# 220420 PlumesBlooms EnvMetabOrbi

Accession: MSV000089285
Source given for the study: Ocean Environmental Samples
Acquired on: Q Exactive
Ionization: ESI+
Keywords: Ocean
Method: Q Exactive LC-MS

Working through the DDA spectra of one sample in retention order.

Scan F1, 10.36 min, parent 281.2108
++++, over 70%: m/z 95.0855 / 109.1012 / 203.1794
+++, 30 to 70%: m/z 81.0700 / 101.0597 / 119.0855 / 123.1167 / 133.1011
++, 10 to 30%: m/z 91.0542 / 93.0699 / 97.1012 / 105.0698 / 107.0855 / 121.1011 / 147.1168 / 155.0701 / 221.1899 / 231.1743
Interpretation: Ion formula C17H29O3+; adduct and structure open.
Peak formulas, by exact mass: 81.0700 C6H9+; 91.0542 C7H7+; 93.0699 C7H9+; 95.0855 C7H11+; 97.1012 C7H13+; 101.0597 C5H9O2+; 105.0698 C8H9+; 107.0855 C8H11+; 109.1012 C8H13+; 119.0855 C9H11+; 121.1011 C9H13+; 123.1167 C9H15+; 133.1011 C10H13+; 147.1168 C11H15+; 155.0701 C8H11O3+; 203.1794 C15H23+ loss of C2H6O3; 221.1899 C15H25O+ loss of C2H4O2; 231.1743 C16H23O+ loss of CH6O2

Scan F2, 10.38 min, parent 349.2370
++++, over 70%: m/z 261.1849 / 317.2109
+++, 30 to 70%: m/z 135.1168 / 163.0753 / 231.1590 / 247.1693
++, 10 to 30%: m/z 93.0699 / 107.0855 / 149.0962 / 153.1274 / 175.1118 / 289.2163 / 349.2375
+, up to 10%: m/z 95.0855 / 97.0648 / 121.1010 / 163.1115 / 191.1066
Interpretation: Ion C21H33O4+, likely [M+H]+ of C21H32O4; structure open.
Peak formulas, by exact mass: 93.0699 C7H9+; 95.0855 C7H11+; 97.0648 C6H9O+; 107.0855 C8H11+; 121.1010 C9H13+; 135.1168 C10H15+; 149.0962 C10H13O+; 153.1274 C10H17O+; 163.0753 C10H11O2+; 163.1115 C11H15O+; 175.1118 C12H15O+; 191.1066 C12H15O2+; 231.1590 C12H23O4+; 247.1693 C16H23O2+; 261.1849 C17H25O2+ loss of C4H8O2; 289.2163 C19H29O2+ loss of C2H4O2; 317.2109 C20H29O3+ loss of CH4O; 349.2375 C21H33O4+ precursor

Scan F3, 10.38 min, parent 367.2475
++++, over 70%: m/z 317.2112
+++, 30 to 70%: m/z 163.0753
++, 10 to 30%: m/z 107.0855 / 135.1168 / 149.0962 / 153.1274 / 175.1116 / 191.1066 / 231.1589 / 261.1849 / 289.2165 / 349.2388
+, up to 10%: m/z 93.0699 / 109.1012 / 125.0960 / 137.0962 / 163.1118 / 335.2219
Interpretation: Ion formula C21H35O5+; adduct and structure open.
Peak formulas, by exact mass: 93.0699 C7H9+; 107.0855 C8H11+; 109.1012 C8H13+; 125.0960 C8H13O+; 135.1168 C10H15+; 137.0962 C9H13O+; 149.0962 C10H13O+; 153.1274 C10H17O+; 163.0753 C10H11O2+; 163.1118 C11H15O+; 175.1116 C12H15O+; 191.1066 C12H15O2+; 231.1589 C12H23O4+; 261.1849 C17H25O2+; 289.2165 C19H29O2+ loss of C2H6O3; 317.2112 C20H29O3+ loss of CH6O2; 335.2219 C20H31O4+ loss of CH4O

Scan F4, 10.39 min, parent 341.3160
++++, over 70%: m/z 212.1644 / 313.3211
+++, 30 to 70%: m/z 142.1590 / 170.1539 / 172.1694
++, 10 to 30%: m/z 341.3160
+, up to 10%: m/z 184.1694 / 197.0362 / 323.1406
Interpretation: Ion C20H41N2O2+, likely [M+H]+ of C20H40N2O2; structure open.
Peak formulas, by exact mass: 142.1590 C9H20N+; 170.1539 C10H20NO+; 172.1694 C10H22NO+; 184.1694 C11H22NO+; 212.1644 C12H22NO2+; 313.3211 C19H41N2O+ loss of CO; 341.3160 C20H41N2O2+ precursor

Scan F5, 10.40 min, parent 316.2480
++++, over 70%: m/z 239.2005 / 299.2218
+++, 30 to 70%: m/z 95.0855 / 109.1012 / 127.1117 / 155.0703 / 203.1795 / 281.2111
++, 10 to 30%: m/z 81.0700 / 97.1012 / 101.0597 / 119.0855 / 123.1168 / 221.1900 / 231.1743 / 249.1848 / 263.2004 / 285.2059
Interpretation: Ion formula C17H34NO4+; adduct and structure open.
Peak formulas, by exact mass: 81.0700 C6H9+; 95.0855 C7H11+; 97.1012 C7H13+; 101.0597 C5H9O2+; 109.1012 C8H13+; 119.0855 C9H11+; 123.1168 C9H15+; 127.1117 C8H15O+; 155.0703 C8H11O3+; 203.1795 C15H23+; 221.1900 C15H25O+ loss of C2H9NO3; 231.1743 C16H23O+ loss of CH11NO3; 239.2005 C15H27O2+ loss of C2H7NO2; 249.1848 C16H25O2+ loss of CH9NO2; 263.2004 C17H27O2+ loss of 2 H2O + NH3; 281.2111 C17H29O3+ loss of H2O + NH3; 285.2059 C16H29O4+ loss of CH5N; 299.2218 C17H31O4+ loss of NH3

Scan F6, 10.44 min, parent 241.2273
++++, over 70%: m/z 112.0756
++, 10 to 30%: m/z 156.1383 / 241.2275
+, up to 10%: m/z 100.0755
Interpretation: Ion formula C14H29N2O+; adduct and structure open.
Peak formulas, by exact mass: 112.0756 C6H10NO+; 156.1383 C9H18NO+ loss of C5H11N; 241.2275 C14H29N2O+ precursor
Structure candidates for C14H28N2O [M+H]+, most likely first: N,N-dibutylpiperidine-1-carboxamide, CCCCN(CCCC)C(=O)N1CCCCC1: 30%; other: 70%

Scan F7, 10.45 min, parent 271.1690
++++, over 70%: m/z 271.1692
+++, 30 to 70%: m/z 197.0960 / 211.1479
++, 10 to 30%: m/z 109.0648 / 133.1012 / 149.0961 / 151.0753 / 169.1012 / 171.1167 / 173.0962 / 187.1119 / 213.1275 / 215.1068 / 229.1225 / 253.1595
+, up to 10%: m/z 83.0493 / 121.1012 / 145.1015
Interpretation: Ion formula C18H23O2+; adduct and structure open.
Peak formulas, by exact mass: 83.0493 C5H7O+; 109.0648 C7H9O+; 121.1012 C9H13+; 133.1012 C10H13+; 145.1015 C11H13+; 149.0961 C10H13O+; 151.0753 C9H11O2+; 169.1012 C13H13+; 171.1167 C13H15+; 173.0962 C12H13O+ loss of C6H10O; 187.1119 C13H15O+ loss of C5H8O; 197.0960 C14H13O+ loss of C4H10O; 211.1479 C16H19+ loss of C2H4O2; 213.1275 C15H17O+ loss of C3H6O; 215.1068 C14H15O2+ loss of C4H8; 229.1225 C15H17O2+ loss of C3H6; 253.1595 C18H21O+ loss of H2O; 271.1692 C18H23O2+ precursor

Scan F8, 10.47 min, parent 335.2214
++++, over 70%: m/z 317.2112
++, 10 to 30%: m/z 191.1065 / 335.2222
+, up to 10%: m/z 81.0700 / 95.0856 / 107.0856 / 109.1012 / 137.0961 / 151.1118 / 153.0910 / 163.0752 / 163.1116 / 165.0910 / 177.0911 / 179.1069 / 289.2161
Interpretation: Ion formula C20H31O4+; adduct and structure open.
Peak formulas, by exact mass: 153.0910 C9H13O2+; 191.1065 C12H15O2+; 289.2161 C19H29O2+ loss of CH2O2; 317.2112 C20H29O3+ loss of H2O; 335.2222 C20H31O4+ precursor

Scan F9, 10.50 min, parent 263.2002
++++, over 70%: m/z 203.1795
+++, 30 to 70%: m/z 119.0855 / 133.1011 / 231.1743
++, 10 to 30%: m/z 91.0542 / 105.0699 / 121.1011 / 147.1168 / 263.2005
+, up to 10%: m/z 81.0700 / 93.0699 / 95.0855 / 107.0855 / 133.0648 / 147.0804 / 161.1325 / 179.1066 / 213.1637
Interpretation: Ion formula C17H27O2+; adduct and structure open.
Peak formulas, by exact mass: 81.0700 C6H9+; 91.0542 C7H7+; 93.0699 C7H9+; 95.0855 C7H11+; 105.0699 C8H9+; 107.0855 C8H11+; 119.0855 C9H11+; 121.1011 C9H13+; 133.0648 C9H9O+; 133.1011 C10H13+; 147.0804 C10H11O+; 147.1168 C11H15+; 161.1325 C12H17+; 179.1066 C11H15O2+ loss of C6H12; 203.1795 C15H23+ loss of C2H4O2; 213.1637 C16H21+ loss of CH6O2; 231.1743 C16H23O+ loss of CH4O; 263.2005 C17H27O2+ precursor

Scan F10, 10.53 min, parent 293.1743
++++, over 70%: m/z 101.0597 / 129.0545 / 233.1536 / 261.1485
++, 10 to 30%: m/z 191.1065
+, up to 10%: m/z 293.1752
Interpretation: Ion C17H25O4+, likely [M+H]+ of C17H24O4; structure open.
Peak formulas, by exact mass: 101.0597 C5H9O2+; 129.0545 C6H9O3+; 191.1065 C12H15O2+; 233.1536 C15H21O2+ loss of C2H4O2; 261.1485 C16H21O3+ loss of CH4O; 293.1752 C17H25O4+ precursor
Structure candidates for C17H24O4 [M+H]+, most likely first: COC(=O)CCCC(=O)c1cc(C(C)C)c(OC)cc1C: 11%; methyl 5-(4-ethoxy-2,3,6-trimethylphenyl)-5-oxopentanoate, CCOc1cc(C)c(C(=O)CCCC(=O)OC)c(C)c1C: 6%; other: 83%

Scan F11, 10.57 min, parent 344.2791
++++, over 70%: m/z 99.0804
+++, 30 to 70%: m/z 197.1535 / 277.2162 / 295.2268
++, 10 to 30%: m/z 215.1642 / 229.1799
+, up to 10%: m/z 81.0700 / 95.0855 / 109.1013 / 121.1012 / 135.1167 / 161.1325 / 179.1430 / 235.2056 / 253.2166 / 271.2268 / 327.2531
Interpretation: Ion formula C19H38NO4+; adduct and structure open.
Peak formulas, by exact mass: 81.0700 C6H9+; 95.0855 C7H11+; 99.0804 C6H11O+; 121.1012 C9H13+; 161.1325 C12H17+; 197.1535 C12H21O2+; 215.1642 C12H23O3+; 229.1799 C13H25O3+; 271.2268 C16H31O3+ loss of C3H7NO; 277.2162 C18H29O2+ loss of CH9NO2; 295.2268 C18H31O3+ loss of CH7NO; 327.2531 C19H35O4+ loss of NH3

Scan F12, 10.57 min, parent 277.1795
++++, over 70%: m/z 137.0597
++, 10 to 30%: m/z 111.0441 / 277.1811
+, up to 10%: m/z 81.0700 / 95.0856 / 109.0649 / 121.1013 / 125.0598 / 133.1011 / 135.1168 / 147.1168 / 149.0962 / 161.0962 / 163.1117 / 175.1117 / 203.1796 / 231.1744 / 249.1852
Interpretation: Ion formula C17H25O3+; adduct and structure open.
Peak formulas, by exact mass: 81.0700 C6H9+; 109.0649 C7H9O+; 111.0441 C6H7O2+; 137.0597 C8H9O2+; 147.1168 C11H15+; 161.0962 C11H13O+; 175.1117 C12H15O+; 203.1796 C15H23+ loss of C2H2O3; 231.1744 C16H23O+ loss of CH2O2; 249.1852 C16H25O2+ loss of CO; 277.1811 C17H25O3+ precursor

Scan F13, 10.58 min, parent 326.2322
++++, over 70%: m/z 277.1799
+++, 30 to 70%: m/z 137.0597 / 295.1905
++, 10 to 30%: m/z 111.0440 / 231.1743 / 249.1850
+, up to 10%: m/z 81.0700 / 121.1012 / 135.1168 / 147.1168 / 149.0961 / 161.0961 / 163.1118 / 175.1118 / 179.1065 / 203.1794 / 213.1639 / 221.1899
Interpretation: Ion formula C18H32NO4+; adduct and structure open.
Peak formulas, by exact mass: 81.0700 C6H9+; 111.0440 C6H7O2+; 137.0597 C8H9O2+; 147.1168 C11H15+; 161.0961 C11H13O+; 203.1794 C15H23+; 231.1743 C16H23O+ loss of C2H9NO3; 249.1850 C16H25O2+ loss of C2H7NO2; 277.1799 C17H25O3+ loss of CH7NO; 295.1905 C17H27O4+ loss of CH5N

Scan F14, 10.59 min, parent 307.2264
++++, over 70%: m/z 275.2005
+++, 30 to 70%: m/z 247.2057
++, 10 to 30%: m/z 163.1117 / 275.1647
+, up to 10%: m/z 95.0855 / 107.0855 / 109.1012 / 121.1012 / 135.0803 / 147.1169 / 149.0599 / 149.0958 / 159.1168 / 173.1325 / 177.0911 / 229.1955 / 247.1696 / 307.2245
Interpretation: Ion C19H31O3+, likely [M+H]+ of C19H30O3; structure open.
Peak formulas, by exact mass: 95.0855 C7H11+; 107.0855 C8H11+; 109.1012 C8H13+; 121.1012 C9H13+; 135.0803 C9H11O+; 147.1169 C11H15+; 149.0599 C9H9O2+; 149.0958 C10H13O+; 159.1168 C12H15+; 163.1117 C11H15O+; 173.1325 C13H17+; 177.0911 C11H13O2+; 229.1955 C17H25+ loss of C2H6O3; 247.1696 C16H23O2+ loss of C3H8O; 247.2057 C17H27O+ loss of C2H4O2; 275.2005 C18H27O2+ loss of CH4O; 307.2245 C19H31O3+ precursor

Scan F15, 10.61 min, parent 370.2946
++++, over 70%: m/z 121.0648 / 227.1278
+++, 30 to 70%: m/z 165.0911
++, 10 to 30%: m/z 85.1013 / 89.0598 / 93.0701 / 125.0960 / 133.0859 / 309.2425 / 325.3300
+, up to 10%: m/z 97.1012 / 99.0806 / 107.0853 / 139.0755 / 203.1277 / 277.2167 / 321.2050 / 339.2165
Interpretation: Ion C21H40NO4+, likely [M+NH4]+ of C21H36O4; structure open. Likely class: Phenol ethers.
Peak formulas, by exact mass: 85.1013 C6H13+; 93.0701 C7H9+; 97.1012 C7H13+; 99.0806 C6H11O+; 107.0853 C8H11+; 121.0648 C8H9O+; 125.0960 C8H13O+; 139.0755 C8H11O2+; 165.0911 C10H13O2+; 203.1277 C10H19O4+; 227.1278 C12H19O4+; 277.2167 C18H29O2+ loss of C3H11NO2; 309.2425 C19H33O3+ loss of C2H7NO
Structure candidates for C21H36O4 [M+NH4]+, most likely first: CCCCCCC(C)(C)c1ccc(OCCOCCOCCO)cc1: 29%; other: 71%

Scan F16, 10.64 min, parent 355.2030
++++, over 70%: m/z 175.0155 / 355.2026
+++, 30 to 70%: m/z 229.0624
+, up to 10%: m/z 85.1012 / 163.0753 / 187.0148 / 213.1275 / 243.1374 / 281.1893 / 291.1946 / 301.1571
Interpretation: Ion C19H32O4P+, likely [M+H]+ of C19H31O4P; structure open. Likely class: Organic phosphoric acids and derivatives.
Peak formulas, by exact mass: 85.1012 C6H13+; 175.0155 C6H8O4P+; 187.0148 C7H8O4P+; 229.0624 C10H14O4P+; 301.1571 C15H26O4P+ loss of C4H6; 355.2026 C19H32O4P+ precursor

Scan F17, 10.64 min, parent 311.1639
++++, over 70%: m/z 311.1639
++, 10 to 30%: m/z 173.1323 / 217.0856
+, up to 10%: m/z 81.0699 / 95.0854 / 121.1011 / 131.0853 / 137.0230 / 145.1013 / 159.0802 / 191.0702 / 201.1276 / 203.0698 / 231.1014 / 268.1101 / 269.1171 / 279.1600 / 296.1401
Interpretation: Ion formula C20H23O3+; adduct and structure open.
Peak formulas, by exact mass: 81.0699 C6H9+; 95.0854 C7H11+; 121.1011 C9H13+; 131.0853 C10H11+; 137.0230 C7H5O3+; 145.1013 C11H13+; 159.0802 C11H11O+; 173.1323 C13H17+; 191.0702 C11H11O3+; 201.1276 C14H17O+; 203.0698 C12H11O3+; 217.0856 C13H13O3+ loss of C7H10; 231.1014 C14H15O3+ loss of C6H8; 268.1101 C17H16O3+•; 269.1171 C17H17O3+ loss of C3H6; 296.1401 C19H20O3+•; 311.1639 C20H23O3+ precursor

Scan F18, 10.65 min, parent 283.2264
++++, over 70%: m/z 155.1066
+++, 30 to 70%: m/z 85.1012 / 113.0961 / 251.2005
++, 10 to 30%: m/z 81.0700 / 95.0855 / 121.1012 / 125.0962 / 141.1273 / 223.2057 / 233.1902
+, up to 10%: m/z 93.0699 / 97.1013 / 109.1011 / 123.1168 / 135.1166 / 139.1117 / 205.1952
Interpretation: Ion formula C17H31O3+; adduct and structure open.
Peak formulas, by exact mass: 81.0700 C6H9+; 85.1012 C6H13+; 93.0699 C7H9+; 95.0855 C7H11+; 97.1013 C7H13+; 109.1011 C8H13+; 113.0961 C7H13O+; 121.1012 C9H13+; 123.1168 C9H15+; 125.0962 C8H13O+; 135.1166 C10H15+; 139.1117 C9H15O+; 141.1273 C9H17O+; 155.1066 C9H15O2+; 205.1952 C15H25+ loss of C2H6O3; 223.2057 C15H27O+ loss of C2H4O2; 233.1902 C16H25O+ loss of CH6O2; 251.2005 C16H27O2+ loss of CH4O

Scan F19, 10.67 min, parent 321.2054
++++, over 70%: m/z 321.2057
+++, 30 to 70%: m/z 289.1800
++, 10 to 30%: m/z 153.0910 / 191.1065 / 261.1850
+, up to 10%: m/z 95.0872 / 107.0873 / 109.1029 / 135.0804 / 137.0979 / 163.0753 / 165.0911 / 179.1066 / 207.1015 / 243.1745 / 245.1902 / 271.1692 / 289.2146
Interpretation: Ion formula C19H29O4+; adduct and structure open.
Peak formulas, by exact mass: 135.0804 C9H11O+; 153.0910 C9H13O2+; 163.0753 C10H11O2+; 165.0911 C10H13O2+; 179.1066 C11H15O2+; 191.1065 C12H15O2+; 207.1015 C12H15O3+; 243.1745 C17H23O+ loss of C2H6O3; 245.1902 C17H25O+ loss of C2H4O3; 261.1850 C17H25O2+ loss of C2H4O2; 271.1692 C18H23O2+ loss of CH6O2; 289.1800 C18H25O3+ loss of CH4O; 321.2057 C19H29O4+ precursor

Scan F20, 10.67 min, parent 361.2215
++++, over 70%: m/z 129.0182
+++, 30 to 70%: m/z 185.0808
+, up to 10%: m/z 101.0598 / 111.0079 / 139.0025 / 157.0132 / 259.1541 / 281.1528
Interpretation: Neutral formula C18H32O7 ([M+H]+); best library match Tributyl citrate, SMILES CCCCOC(=O)CC(O)(CC(=O)OCCCC)C(=O)OCCCC.
Peak formulas, by exact mass: 111.0079 C5H3O3+; 129.0182 C5H5O4+; 157.0132 C6H5O5+; 185.0808 C9H13O4+
